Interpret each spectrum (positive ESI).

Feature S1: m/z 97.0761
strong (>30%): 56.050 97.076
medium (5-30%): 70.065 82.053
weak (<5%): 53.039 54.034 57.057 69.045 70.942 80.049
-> The ion is C5H9N2+. Retention time: 1.0 min. CE 57.

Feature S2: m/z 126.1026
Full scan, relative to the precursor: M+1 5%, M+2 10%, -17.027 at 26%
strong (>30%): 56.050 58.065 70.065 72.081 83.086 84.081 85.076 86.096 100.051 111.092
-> The ion is C6H12N3+. Retention time: 1.0 min. CE 57.

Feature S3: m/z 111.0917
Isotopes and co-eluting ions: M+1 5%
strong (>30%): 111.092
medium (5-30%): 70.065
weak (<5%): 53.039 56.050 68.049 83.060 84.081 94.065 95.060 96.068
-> The ion is C6H11N2+. Retention time: 1.0 min. CE 57.

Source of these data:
Organism: Homo sapiens
MS platform: Thermo Q Exactive HF hybrid Orbitrap
Study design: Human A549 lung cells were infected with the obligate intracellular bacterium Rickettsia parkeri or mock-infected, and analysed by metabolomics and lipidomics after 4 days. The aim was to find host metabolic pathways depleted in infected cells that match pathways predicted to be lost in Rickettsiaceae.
This injection: material: A549 cells; treatment: mock infection (DMEM only); time: 4 days; strain: A549; genotype: Human
Data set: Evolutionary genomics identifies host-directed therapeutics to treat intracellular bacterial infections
